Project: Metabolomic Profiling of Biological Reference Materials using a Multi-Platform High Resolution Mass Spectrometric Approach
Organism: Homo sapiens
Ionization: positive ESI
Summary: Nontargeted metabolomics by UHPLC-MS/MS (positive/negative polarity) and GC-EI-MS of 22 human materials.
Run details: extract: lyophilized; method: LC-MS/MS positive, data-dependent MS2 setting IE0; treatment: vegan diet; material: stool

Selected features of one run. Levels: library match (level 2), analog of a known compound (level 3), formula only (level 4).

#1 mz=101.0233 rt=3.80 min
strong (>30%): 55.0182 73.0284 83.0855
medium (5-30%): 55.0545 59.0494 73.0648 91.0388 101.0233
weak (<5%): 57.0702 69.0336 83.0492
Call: Composition C4H5O3+; not identified further.
Candidates for C4H6O4 [M+H-H2O]+, with the chance of each: Succinic acid, O=C(O)CCC(=O)O: 0.39; Methylmalonic acid, CC(C(=O)O)C(=O)O: 0.09; none of these: 0.52
Fragment ions: m/z 55.0182 C3H3O+ (loss of CH2O2); m/z 73.0284 C3H5O2+ (loss of CO); m/z 101.0233 C4H5O3+ (precursor)

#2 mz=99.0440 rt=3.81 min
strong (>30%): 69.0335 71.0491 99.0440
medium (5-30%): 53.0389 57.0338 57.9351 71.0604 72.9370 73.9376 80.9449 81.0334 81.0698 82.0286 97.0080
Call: Composition C5H7O2+; not identified further.
Fragment ions: m/z 53.0389 C4H5+ (loss of CH2O2); m/z 57.0338 C3H5O+ (loss of C2H2O); m/z 69.0335 C4H5O+ (loss of CH2O); m/z 71.0491 C4H7O+ (loss of CO); m/z 81.0334 C5H5O+ (loss of H2O); m/z 99.0440 C5H7O2+ (precursor)

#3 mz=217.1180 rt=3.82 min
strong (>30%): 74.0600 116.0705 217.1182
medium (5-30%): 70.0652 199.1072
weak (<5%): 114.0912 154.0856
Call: Neutral formula C9H16N2O4 ([M+H]+); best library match H-thr-pro-oh, SMILES CC(O)C(N)C(=O)N1CCCC1C(=O)O. A positional isomer or stereoisomer could give the same spectrum. Compound class: Organic acids and derivatives > Carboxylic acids and derivatives.
Fragment ions: m/z 70.0652 C4H8N+ pyrrolinium (proline/pyrrolidine immonium); m/z 74.0600 C3H8NO+ (loss of C6H9NO3); m/z 114.0912 C6H12NO+ (loss of C3H5NO3); m/z 116.0705 C5H10NO2+ from *N1CCCC1C(=O)O; m/z 154.0856 C8H12NO2+ (loss of CH5NO2); m/z 199.1072 C9H15N2O3+ (loss of H2O); m/z 217.1182 C9H17N2O4+ (precursor)

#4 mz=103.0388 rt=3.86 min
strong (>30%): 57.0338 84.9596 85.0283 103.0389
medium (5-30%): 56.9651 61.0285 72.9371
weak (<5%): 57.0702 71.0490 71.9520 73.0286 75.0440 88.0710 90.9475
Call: Likely formula C4H6O3 ([M+H]+, ion C4H7O3+).
Candidates for C4H6O3 [M+H]+, with the chance of each: Acetoacetic acid, CC(=O)CC(=O)O: 0.09; O=C1CC(O)CO1: 0.06; 3,4-dihydroxybut-3-en-2-one, CC(=O)C(O)=CO: 0.05; none of these: 0.80
Fragment ions: m/z 57.0338 C3H5O+ (loss of CH2O2); m/z 61.0285 C2H5O2+ (loss of C2H2O); m/z 85.0283 C4H5O2+ (loss of H2O); m/z 103.0389 C4H7O3+ (precursor)

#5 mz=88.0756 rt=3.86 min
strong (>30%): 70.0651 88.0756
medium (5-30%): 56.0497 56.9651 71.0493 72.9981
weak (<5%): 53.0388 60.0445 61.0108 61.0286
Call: Composition C4H10NO+; not identified further.
Fragment ions: m/z 53.0388 C4H5+ (loss of H2O + NH3); m/z 56.0497 C3H6N+ (loss of CH4O); m/z 70.0651 C4H8N+ (loss of H2O); m/z 71.0493 C4H7O+ (loss of NH3); m/z 88.0756 C4H10NO+ (precursor)

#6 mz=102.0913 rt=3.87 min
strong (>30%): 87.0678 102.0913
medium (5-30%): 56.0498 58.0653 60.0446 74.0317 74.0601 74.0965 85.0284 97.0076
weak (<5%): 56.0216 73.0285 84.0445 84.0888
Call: Composition C5H12NO+; not identified further.
Fragment ions: m/z 56.0498 C3H6N+ (loss of C2H6O); m/z 58.0653 C3H8N+ (loss of C2H4O); m/z 60.0446 C2H6NO+ (loss of C3H6); m/z 74.0601 C3H8NO+ (loss of C2H4); m/z 74.0965 C4H12N+ (loss of CO); m/z 102.0913 C5H12NO+ (precursor)

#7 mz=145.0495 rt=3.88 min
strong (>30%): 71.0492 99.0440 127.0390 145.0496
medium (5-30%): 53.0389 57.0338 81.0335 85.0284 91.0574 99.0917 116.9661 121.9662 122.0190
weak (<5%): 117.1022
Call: Composition C6H9O4+; not identified further.
Fragment ions: m/z 53.0389 C4H5+ (loss of C2H4O4); m/z 57.0338 C3H5O+ (loss of C3H4O3); m/z 71.0492 C4H7O+ (loss of C2H2O3); m/z 81.0335 C5H5O+ (loss of CH2O2 + H2O); m/z 85.0284 C4H5O2+ (loss of C2H4O2); m/z 99.0440 C5H7O2+ (loss of CH2O2); m/z 127.0390 C6H7O3+ (loss of H2O); m/z 145.0496 C6H9O4+ (precursor)

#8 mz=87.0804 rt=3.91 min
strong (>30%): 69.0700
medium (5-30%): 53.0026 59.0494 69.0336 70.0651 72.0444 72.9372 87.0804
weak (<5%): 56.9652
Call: Likely formula C5H10O ([M+H]+, ion C5H11O+). Likely class: Organooxygen compounds.
Candidates for C5H10O [M+H]+, with the chance of each: Cyclopentanol, OC1CCCC1: 0.19; 2-methyl-3-buten-2-ol, C=CC(C)(C)O: 0.05; none of these: 0.76
Fragment ions: m/z 59.0494 C3H7O+ (loss of C2H4); m/z 69.0700 C5H9+ (loss of H2O); m/z 87.0804 C5H11O+ (precursor)

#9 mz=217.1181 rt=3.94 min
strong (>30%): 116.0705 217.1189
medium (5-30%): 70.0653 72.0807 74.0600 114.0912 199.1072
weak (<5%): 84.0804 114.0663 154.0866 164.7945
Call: C9H16N2O4, [M+H]+: H-thr-pro-oh or an isomer (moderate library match). CC(O)C(N)C(=O)N1CCCC1C(=O)O. (Organic acids and derivatives / Carboxylic acids and derivatives).
Fragment ions: m/z 70.0653 C4H8N+ (loss of C5H9NO4); m/z 72.0807 C4H10N+ (loss of C5H7NO4); m/z 74.0600 C3H8NO+ (loss of C6H9NO3); m/z 84.0804 C5H10N+ (loss of C4H7NO4); m/z 114.0912 C6H12NO+ (loss of C3H5NO3); m/z 116.0705 C5H10NO2+ (loss of C4H7NO2); m/z 154.0866 C8H12NO2+ (loss of CH5NO2); m/z 199.1072 C9H15N2O3+ (loss of H2O); m/z 217.1189 C9H17N2O4+ (precursor)

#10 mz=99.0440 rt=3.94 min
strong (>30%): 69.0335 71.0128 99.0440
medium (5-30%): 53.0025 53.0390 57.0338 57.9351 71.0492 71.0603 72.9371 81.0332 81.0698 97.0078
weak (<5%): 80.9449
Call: Likely formula C5H6O2 ([M+H]+, ion C5H7O2+).
Candidates for C5H6O2 [M+H]+, with the chance of each: Ethyl propiolate, C#CC(=O)OCC: 0.13; 2H-pyran-5-one, O=C1C=CCOC1: 0.05; 4-methyl-2-oxabicyclo[2.1.0]pentan-3-one, CC12CC1OC2=O: 0.04; none of these: 0.78
Fragment ions: m/z 53.0025 C3HO+ (loss of C2H6O); m/z 53.0390 C4H5+ (loss of CH2O2); m/z 57.0338 C3H5O+ (loss of C2H2O); m/z 69.0335 C4H5O+ (loss of CH2O); m/z 71.0128 C3H3O2+ (loss of C2H4); m/z 71.0492 C4H7O+ (loss of CO); m/z 81.0332 C5H5O+ (loss of H2O); m/z 99.0440 C5H7O2+ (precursor)

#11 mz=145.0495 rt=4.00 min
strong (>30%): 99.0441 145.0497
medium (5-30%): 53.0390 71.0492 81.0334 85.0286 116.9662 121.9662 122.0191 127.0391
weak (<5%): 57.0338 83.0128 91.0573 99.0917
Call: Composition C6H9O4+; not identified further.
Fragment ions: m/z 53.0390 C4H5+ (loss of C2H4O4); m/z 71.0492 C4H7O+ (loss of C2H2O3); m/z 81.0334 C5H5O+ (loss of CH2O2 + H2O); m/z 83.0128 C4H3O2+ (loss of C2H6O2); m/z 85.0286 C4H5O2+ (loss of C2H4O2); m/z 99.0441 C5H7O2+ (loss of CH2O2); m/z 127.0391 C6H7O3+ (loss of H2O); m/z 145.0497 C6H9O4+ (precursor)

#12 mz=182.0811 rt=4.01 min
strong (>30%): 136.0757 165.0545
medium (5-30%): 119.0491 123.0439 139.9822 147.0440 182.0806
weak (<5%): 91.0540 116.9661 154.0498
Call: Neutral formula C9H11NO3 ([M+H]+); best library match Tyrosine, SMILES NC(Cc1ccc(O)cc1)C(=O)O. Regioisomers cannot be ruled out by MS2. Belongs to Carboxylic acids and derivatives.
Fragment ions: m/z 91.0540 C7H7+ (loss of C2H5NO3); m/z 119.0491 C8H7O+ (loss of CH5NO2); m/z 123.0439 C7H7O2+ (loss of C2H5NO); m/z 136.0757 C8H10NO+ (loss of CH2O2); m/z 147.0440 C9H7O2+ (loss of H2O + NH3); m/z 165.0545 C9H9O3+ (loss of NH3); m/z 182.0806 C9H12NO3+ (precursor)

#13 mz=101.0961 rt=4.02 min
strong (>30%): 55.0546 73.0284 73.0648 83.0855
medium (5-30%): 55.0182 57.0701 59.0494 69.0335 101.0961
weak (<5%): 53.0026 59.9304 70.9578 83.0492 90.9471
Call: Likely formula C6H12O ([M+H]+, ion C6H13O+).
Fragment ions: m/z 55.0546 C4H7+ (loss of C2H6O); m/z 57.0701 C4H9+ (loss of C2H4O); m/z 59.0494 C3H7O+ (loss of C3H6); m/z 73.0648 C4H9O+ (loss of C2H4); m/z 83.0855 C6H11+ (loss of H2O); m/z 101.0961 C6H13O+ (precursor)

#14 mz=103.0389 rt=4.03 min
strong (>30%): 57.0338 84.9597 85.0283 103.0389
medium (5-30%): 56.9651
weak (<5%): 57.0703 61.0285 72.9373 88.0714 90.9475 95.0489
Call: Likely formula C4H6O3 ([M+H]+, ion C4H7O3+).
Candidates for C4H6O3 [M+H]+, with the chance of each: Acetoacetic acid, CC(=O)CC(=O)O: 0.09; O=C1CC(O)CO1: 0.06; 3,4-dihydroxybut-3-en-2-one, CC(=O)C(O)=CO: 0.05; none of these: 0.80
Fragment ions: m/z 57.0338 C3H5O+ (loss of CH2O2); m/z 61.0285 C2H5O2+ (loss of C2H2O); m/z 85.0283 C4H5O2+ (loss of H2O); m/z 103.0389 C4H7O3+ (precursor)

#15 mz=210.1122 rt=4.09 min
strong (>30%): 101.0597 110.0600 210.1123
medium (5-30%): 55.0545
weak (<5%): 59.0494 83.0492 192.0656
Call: Composition C11H16NO3+; not identified further.
Fragment ions: m/z 55.0545 C4H7+ (loss of C7H9NO3); m/z 83.0492 C5H7O+ (loss of C6H9NO2); m/z 101.0597 C5H9O2+ (loss of C6H7NO); m/z 110.0600 C6H8NO+ (loss of C5H8O2); m/z 210.1123 C11H16NO3+ (precursor)

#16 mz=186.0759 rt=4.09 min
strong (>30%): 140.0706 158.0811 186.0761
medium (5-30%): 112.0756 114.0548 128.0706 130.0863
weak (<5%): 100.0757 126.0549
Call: Composition C8H12NO4+; not identified further.
Fragment ions: m/z 100.0757 C5H10NO+ (loss of C3H2O3); m/z 112.0756 C6H10NO+ (loss of C2H2O3); m/z 114.0548 C5H8NO2+ (loss of C3H4O2); m/z 128.0706 C6H10NO2+ (loss of C2H2O2); m/z 130.0863 C6H12NO2+ (loss of C2O2); m/z 140.0706 C7H10NO2+ (loss of CH2O2); m/z 158.0811 C7H12NO3+ (loss of CO); m/z 186.0761 C8H12NO4+ (precursor)

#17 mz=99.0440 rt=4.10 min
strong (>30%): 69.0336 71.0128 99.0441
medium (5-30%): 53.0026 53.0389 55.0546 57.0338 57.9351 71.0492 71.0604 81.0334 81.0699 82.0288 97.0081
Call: Composition C5H7O2+; not identified further.
Fragment ions: m/z 53.0026 C3HO+ (loss of C2H6O); m/z 53.0389 C4H5+ (loss of CH2O2); m/z 55.0546 C4H7+ (loss of CO2); m/z 57.0338 C3H5O+ (loss of C2H2O); m/z 69.0336 C4H5O+ (loss of CH2O); m/z 71.0128 C3H3O2+ (loss of C2H4); m/z 71.0492 C4H7O+ (loss of CO); m/z 81.0334 C5H5O+ (loss of H2O); m/z 99.0441 C5H7O2+ (precursor)

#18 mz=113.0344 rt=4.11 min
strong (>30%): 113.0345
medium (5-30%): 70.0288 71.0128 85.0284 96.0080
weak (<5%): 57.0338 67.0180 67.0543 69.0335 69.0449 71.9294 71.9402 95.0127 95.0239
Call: Composition C4H5N2O2+; not identified further.
Fragment ions: m/z 57.0338 C3H5O+ (loss of CN2O); m/z 70.0288 C3H4NO+ (loss of HNCO); m/z 71.0128 C3H3O2+ (loss of CH2N2); m/z 95.0239 C4H3N2O+ (loss of H2O); m/z 96.0080 C4H2NO2+ (loss of NH3); m/z 113.0345 C4H5N2O2+ (precursor)

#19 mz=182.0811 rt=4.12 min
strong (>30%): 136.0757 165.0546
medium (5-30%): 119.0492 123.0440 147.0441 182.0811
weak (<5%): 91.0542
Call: Tyrosine, C9H11NO3, [M+H]+, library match (level 2). SMILES NC(Cc1ccc(O)cc1)C(=O)O. Belongs to Carboxylic acids and derivatives.
Fragment ions: m/z 91.0542 C7H7+ (loss of C2H5NO3); m/z 119.0492 C8H7O+ (loss of CH5NO2); m/z 123.0440 C7H7O2+ (loss of C2H5NO); m/z 136.0757 C8H10NO+ (loss of CH2O2); m/z 147.0441 C9H7O2+ (loss of H2O + NH3); m/z 165.0546 C9H9O3+ (loss of NH3); m/z 182.0811 C9H12NO3+ (precursor)

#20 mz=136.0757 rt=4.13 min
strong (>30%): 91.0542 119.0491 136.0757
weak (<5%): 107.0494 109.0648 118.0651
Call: Composition C8H10NO+; not identified further. Possibly formed in the source.
Fragment ions: m/z 91.0542 C7H7+ (loss of CH3NO); m/z 118.0651 C8H8N+ (loss of H2O); m/z 119.0491 C8H7O+ (loss of NH3); m/z 136.0757 C8H10NO+ (precursor)

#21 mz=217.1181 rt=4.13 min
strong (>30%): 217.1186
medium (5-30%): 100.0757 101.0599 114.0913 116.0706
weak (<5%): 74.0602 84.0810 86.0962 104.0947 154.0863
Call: Likely formula C9H16N2O4 ([M+H]+, ion C9H17N2O4+). Likely class: Carboxylic acids and derivatives.
Candidates for C9H16N2O4 [M+H]+, with the chance of each: H-thr-pro-oh, CC(O)C(N)C(=O)N1CCCC1C(=O)O: 0.15; none of these: 0.85
Fragment ions: m/z 74.0602 C3H8NO+ (loss of C6H9NO3); m/z 84.0810 C5H10N+ (loss of C4H7NO4); m/z 86.0962 C5H12N+ (loss of C4H5NO4); m/z 100.0757 C5H10NO+ (loss of C4H7NO3); m/z 101.0599 C5H9O2+ (loss of C4H8N2O2); m/z 114.0913 C6H12NO+ (loss of C3H5NO3); m/z 116.0706 C5H10NO2+ (loss of C4H7NO2); m/z 154.0863 C8H12NO2+ (loss of CH5NO2); m/z 217.1186 C9H17N2O4+ (precursor)

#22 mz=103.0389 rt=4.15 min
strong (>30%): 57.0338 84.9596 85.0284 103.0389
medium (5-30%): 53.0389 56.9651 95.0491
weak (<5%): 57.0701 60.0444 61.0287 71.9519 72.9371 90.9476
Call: Likely formula C4H6O3 ([M+H]+, ion C4H7O3+).
Candidates for C4H6O3 [M+H]+, with the chance of each: Acetoacetic acid, CC(=O)CC(=O)O: 0.09; O=C1CC(O)CO1: 0.06; 3,4-dihydroxybut-3-en-2-one, CC(=O)C(O)=CO: 0.05; none of these: 0.80
Fragment ions: m/z 57.0338 C3H5O+ (loss of CH2O2); m/z 61.0287 C2H5O2+ (loss of C2H2O); m/z 85.0284 C4H5O2+ (loss of H2O); m/z 103.0389 C4H7O3+ (precursor)

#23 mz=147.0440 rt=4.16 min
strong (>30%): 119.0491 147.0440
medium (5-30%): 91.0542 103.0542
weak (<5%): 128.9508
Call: Composition C9H7O2+; not identified further. Possibly formed in the source.
Fragment ions: m/z 91.0542 C7H7+ (loss of C2O2); m/z 103.0542 C8H7+ (loss of CO2); m/z 119.0491 C8H7O+ (loss of CO); m/z 147.0440 C9H7O2+ (precursor)

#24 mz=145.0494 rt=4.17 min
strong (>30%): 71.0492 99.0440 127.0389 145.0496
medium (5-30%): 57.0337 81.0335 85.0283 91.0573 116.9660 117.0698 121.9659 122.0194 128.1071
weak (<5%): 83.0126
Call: Composition C6H9O4+; not identified further.
Fragment ions: m/z 57.0337 C3H5O+ (loss of C3H4O3); m/z 71.0492 C4H7O+ (loss of C2H2O3); m/z 81.0335 C5H5O+ (loss of CH2O2 + H2O); m/z 83.0126 C4H3O2+ (loss of C2H6O2); m/z 85.0283 C4H5O2+ (loss of C2H4O2); m/z 99.0440 C5H7O2+ (loss of CH2O2); m/z 127.0389 C6H7O3+ (loss of H2O); m/z 145.0496 C6H9O4+ (precursor)

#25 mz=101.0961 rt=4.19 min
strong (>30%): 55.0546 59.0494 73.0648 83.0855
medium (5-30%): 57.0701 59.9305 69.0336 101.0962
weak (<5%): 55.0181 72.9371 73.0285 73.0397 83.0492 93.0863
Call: Likely formula C6H12O ([M+H]+, ion C6H13O+).
Fragment ions: m/z 55.0546 C4H7+ (loss of C2H6O); m/z 57.0701 C4H9+ (loss of C2H4O); m/z 59.0494 C3H7O+ (loss of C3H6); m/z 73.0648 C4H9O+ (loss of C2H4); m/z 83.0855 C6H11+ (loss of H2O); m/z 101.0962 C6H13O+ (precursor)

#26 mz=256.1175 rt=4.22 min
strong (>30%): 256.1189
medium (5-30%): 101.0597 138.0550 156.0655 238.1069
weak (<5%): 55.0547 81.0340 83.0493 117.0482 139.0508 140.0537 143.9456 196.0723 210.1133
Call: Composition C12H18NO5+; not identified further.
Fragment ions: m/z 55.0547 C4H7+; m/z 81.0340 C5H5O+ (loss of C7H13NO4); m/z 83.0493 C5H7O+ (loss of C7H11NO4); m/z 101.0597 C5H9O2+ (loss of C7H9NO3); m/z 138.0550 C7H8NO2+ (loss of C5H10O3); m/z 156.0655 C7H10NO3+ (loss of C5H8O2); m/z 196.0723 C10H12O4+•; m/z 210.1133 C11H16NO3+ (loss of CH2O2); m/z 238.1069 C12H16NO4+ (loss of H2O); m/z 256.1189 C12H18NO5+ (precursor)

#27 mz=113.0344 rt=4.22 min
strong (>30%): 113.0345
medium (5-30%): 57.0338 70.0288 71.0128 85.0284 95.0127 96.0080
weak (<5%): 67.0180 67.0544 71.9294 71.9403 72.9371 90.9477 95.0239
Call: Likely formula C4H4N2O2 ([M+H]+, ion C4H5N2O2+).
Candidates for C4H4N2O2 [M+H]+, with the chance of each: Uracil, O=c1cc[nH]c(=O)[nH]1: 0.30; N=c1cc[nH]c(=O)o1 (in silico): 0.04; none of these: 0.66
Fragment ions: m/z 57.0338 C3H5O+ (loss of CN2O); m/z 70.0288 C3H4NO+ (loss of HNCO); m/z 71.0128 C3H3O2+ (loss of CH2N2); m/z 95.0239 C4H3N2O+ (loss of H2O); m/z 96.0080 C4H2NO2+ (loss of NH3); m/z 113.0345 C4H5N2O2+ (precursor)

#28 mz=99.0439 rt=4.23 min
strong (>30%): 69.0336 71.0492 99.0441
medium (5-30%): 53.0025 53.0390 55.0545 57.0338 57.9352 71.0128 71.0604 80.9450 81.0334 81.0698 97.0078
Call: Composition C5H7O2+; not identified further.
Fragment ions: m/z 53.0025 C3HO+ (loss of C2H6O); m/z 53.0390 C4H5+ (loss of CH2O2); m/z 55.0545 C4H7+ (loss of CO2); m/z 57.0338 C3H5O+ (loss of C2H2O); m/z 69.0336 C4H5O+ (loss of CH2O); m/z 71.0128 C3H3O2+ (loss of C2H4); m/z 71.0492 C4H7O+ (loss of CO); m/z 81.0334 C5H5O+ (loss of H2O); m/z 99.0441 C5H7O2+ (precursor)

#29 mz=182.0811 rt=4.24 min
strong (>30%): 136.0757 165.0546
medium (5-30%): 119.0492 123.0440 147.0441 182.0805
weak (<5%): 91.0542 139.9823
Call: Tyrosine, C9H11NO3, [M+H]+, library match (level 2). SMILES NC(Cc1ccc(O)cc1)C(=O)O. Class: Organic acids and derivatives / Carboxylic acids and derivatives.
Fragment ions: m/z 91.0542 C7H7+ (loss of C2H5NO3); m/z 119.0492 C8H7O+ (loss of CH5NO2); m/z 123.0440 C7H7O2+ (loss of C2H5NO); m/z 136.0757 C8H10NO+ (loss of CH2O2); m/z 147.0441 C9H7O2+ (loss of H2O + NH3); m/z 165.0546 C9H9O3+ (loss of NH3); m/z 182.0805 C9H12NO3+ (precursor)

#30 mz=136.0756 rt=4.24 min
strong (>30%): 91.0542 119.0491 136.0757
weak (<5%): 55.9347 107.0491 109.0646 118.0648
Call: Composition C8H10NO+; not identified further. Possibly formed in the source.
Fragment ions: m/z 91.0542 C7H7+ (loss of CH3NO); m/z 118.0648 C8H8N+ (loss of H2O); m/z 119.0491 C8H7O+ (loss of NH3); m/z 136.0757 C8H10NO+ (precursor)

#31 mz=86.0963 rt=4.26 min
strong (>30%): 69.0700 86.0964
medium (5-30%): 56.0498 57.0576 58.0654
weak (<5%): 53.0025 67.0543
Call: Likely formula C5H11N ([M+H]+, ion C5H12N+).
Fragment ions: m/z 56.0498 C3H6N+ (loss of C2H6); m/z 58.0654 C3H8N+ (loss of C2H4); m/z 69.0700 C5H9+ (loss of NH3); m/z 86.0964 C5H12N+ (precursor)

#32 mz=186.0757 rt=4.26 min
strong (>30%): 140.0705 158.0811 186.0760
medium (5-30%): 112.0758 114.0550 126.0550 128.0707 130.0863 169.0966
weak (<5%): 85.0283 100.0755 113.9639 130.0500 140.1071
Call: Composition C8H12NO4+; not identified further.
Fragment ions: m/z 85.0283 C4H5O2+ (loss of C4H7NO2); m/z 100.0755 C5H10NO+ (loss of C3H2O3); m/z 112.0758 C6H10NO+ (loss of C2H2O3); m/z 114.0550 C5H8NO2+ (loss of C3H4O2); m/z 126.0550 C6H8NO2+ (loss of C2H4O2); m/z 128.0707 C6H10NO2+ (loss of C2H2O2); m/z 130.0863 C6H12NO2+ (loss of C2O2); m/z 140.0705 C7H10NO2+ (loss of CH2O2); m/z 158.0811 C7H12NO3+ (loss of CO); m/z 186.0760 C8H12NO4+ (precursor)

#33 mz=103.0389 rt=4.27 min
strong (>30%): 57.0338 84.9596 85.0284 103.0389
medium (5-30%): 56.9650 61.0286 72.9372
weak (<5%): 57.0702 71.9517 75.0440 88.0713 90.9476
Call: Likely formula C4H6O3 ([M+H]+, ion C4H7O3+).
Candidates for C4H6O3 [M+H]+, with the chance of each: Acetoacetic acid, CC(=O)CC(=O)O: 0.09; O=C1CC(O)CO1: 0.06; 3,4-dihydroxybut-3-en-2-one, CC(=O)C(O)=CO: 0.05; none of these: 0.80
Fragment ions: m/z 57.0338 C3H5O+ (loss of CH2O2); m/z 61.0286 C2H5O2+ (loss of C2H2O); m/z 85.0284 C4H5O2+ (loss of H2O); m/z 103.0389 C4H7O3+ (precursor)
